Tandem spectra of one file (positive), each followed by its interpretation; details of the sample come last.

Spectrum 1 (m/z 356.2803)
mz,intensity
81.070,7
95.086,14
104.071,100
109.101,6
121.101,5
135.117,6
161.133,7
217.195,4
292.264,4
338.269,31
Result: Likely formula C20H37NO4 ([M+H]+, ion C20H38NO4+). Class: Carboxylic acids and derivatives. Eluted at 4.8 min.
Peak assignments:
81.070 C6H9+
95.086 C7H11+
104.071 C4H10NO2+
109.101 C8H13+
121.101 C9H13+
135.117 C10H15+
161.133 C12H17+ loss of C8H21NO4
338.269 C20H36NO3+ loss of H2O

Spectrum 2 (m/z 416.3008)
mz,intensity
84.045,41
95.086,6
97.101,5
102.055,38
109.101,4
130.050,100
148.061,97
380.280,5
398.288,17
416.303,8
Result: Likely formula C22H41NO6 ([M+H]+, ion C22H42NO6+). Class: Carboxylic acids and derivatives. Eluted at 5.3 min.
Possible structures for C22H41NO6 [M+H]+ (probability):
CCCCCCCCCCCCCCC(O)CC(=O)NC(CCC(=O)O)C(=O)O (in silico), p=0.19
something else, p=0.81
Peak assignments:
84.045 C4H6NO+
95.086 C7H11+
97.101 C7H13+
102.055 C4H8NO2+
109.101 C8H13+
130.050 C5H8NO3+
148.061 C5H10NO4+
380.280 C22H38NO4+ loss of 2 H2O
416.303 C22H42NO6+ (precursor)

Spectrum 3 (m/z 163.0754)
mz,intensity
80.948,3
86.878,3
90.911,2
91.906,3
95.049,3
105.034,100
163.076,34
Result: Likely formula C10H10O2 ([M+H]+, ion C10H11O2+). Eluted at 5.3 min.
Possible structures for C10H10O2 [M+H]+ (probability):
Benzoylacetone, CC(=O)CC(=O)c1ccccc1, p=0.30
Allyl benzoate, C=CCOC(=O)c1ccccc1, p=0.18
1-(7-methoxycyclohepta-1,3,4,6-tetraen-1-yl)ethanone, COC1=CC=C=CC=C1C(C)=O, p=0.12
something else, p=0.40
Peak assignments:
105.034 C7H5O+ loss of C3H6O
163.076 C10H11O2+ (precursor)

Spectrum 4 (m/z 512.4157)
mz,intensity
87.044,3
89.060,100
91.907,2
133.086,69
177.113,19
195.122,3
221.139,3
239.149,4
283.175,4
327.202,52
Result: Likely formula C26H54O8 ([M+NH4]+, ion C26H58NO8+). Class: Organooxygen compounds. Eluted at 5.4 min.
Possible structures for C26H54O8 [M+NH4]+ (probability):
Dodecylheptaglycol, CCCCCCCCCCCCOCCOCCOCCOCCOCCOCCOCCO, p=0.30
CCCCCCCCCCC(C)OCCOCCOCCOCCOCCOCCOCCO (in silico), p=0.05
something else, p=0.65
Peak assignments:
89.060 C4H9O2+
133.086 C6H13O3+
177.113 C8H17O4+
327.202 C14H31O8+ loss of C12H27N

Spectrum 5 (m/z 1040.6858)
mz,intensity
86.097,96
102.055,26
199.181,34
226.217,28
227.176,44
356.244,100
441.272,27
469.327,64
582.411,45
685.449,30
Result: Ion formula C52H94N7O14+; adduct and structure open. Class: Carboxylic acids and derivatives. Eluted at 5.5 min.
Peak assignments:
86.097 C5H12N+
102.055 C4H8NO2+
199.181 C11H23N2O+
226.217 C14H28NO+
227.176 C12H23N2O2+

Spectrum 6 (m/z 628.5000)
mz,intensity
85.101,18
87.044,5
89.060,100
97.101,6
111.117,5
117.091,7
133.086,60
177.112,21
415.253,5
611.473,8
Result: Level 3: related to the [M+NH4]+ ion of Polidocanol, CCCCCCCCCCCCOCCOCCOCCOCCOCCOCCOCCOCCOCCO, with +C2H4 (+28.0313 Da). That gives C32H66O10 ([M+NH4]+). Reads as C2H4 more (chain two carbons longer, or two methyls). Treat the relationship as a lead only. Eluted at 5.7 min.
Peak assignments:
85.101 C6H13+
87.044 C4H7O2+
89.060 C4H9O2+
97.101 C7H13+
111.117 C8H15+
117.091 C6H13O2+
133.086 C6H13O3+
177.112 C8H17O4+
415.253 C18H39O10+
611.473 C32H67O10+ loss of NH3

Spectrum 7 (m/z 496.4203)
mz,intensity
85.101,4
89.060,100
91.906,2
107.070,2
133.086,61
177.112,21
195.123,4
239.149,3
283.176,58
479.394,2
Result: Likely formula C26H54O7 ([M+NH4]+, ion C26H58NO7+). Class: Organooxygen compounds. Eluted at 5.7 min.
Possible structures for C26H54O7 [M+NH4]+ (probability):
3,6,9,12,15,18-Hexaoxadotriacontan-1-ol, CCCCCCCCCCCCCCOCCOCCOCCOCCOCCOCCO, p=0.30
CCCCCCCCCCCCC(C)OCCOCCOCCOCCOCCOCCO (in silico), p=0.07
something else, p=0.63
Peak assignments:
85.101 C6H13+
195.123 C8H19O5+
283.176 C12H27O7+

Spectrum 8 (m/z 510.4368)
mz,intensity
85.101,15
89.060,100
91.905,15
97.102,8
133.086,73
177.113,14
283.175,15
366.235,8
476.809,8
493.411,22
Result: Likely formula C27H56O7 ([M+NH4]+, ion C27H60NO7+). Class: Organooxygen compounds. Eluted at 5.8 min.
Possible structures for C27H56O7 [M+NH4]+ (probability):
CCCCCCCCCCCCCCCOCCOCCOCCOCCOCCOCCO, p=0.50
something else, p=0.50
Peak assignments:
85.101 C6H13+
97.102 C7H13+
283.175 C12H27O7+
493.411 C27H57O7+ loss of NH3

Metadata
Sample origin: Bacillus subtilis
Instrument: Q Exactive
Dataset: Bacillus-Fungus interaction IV
Repository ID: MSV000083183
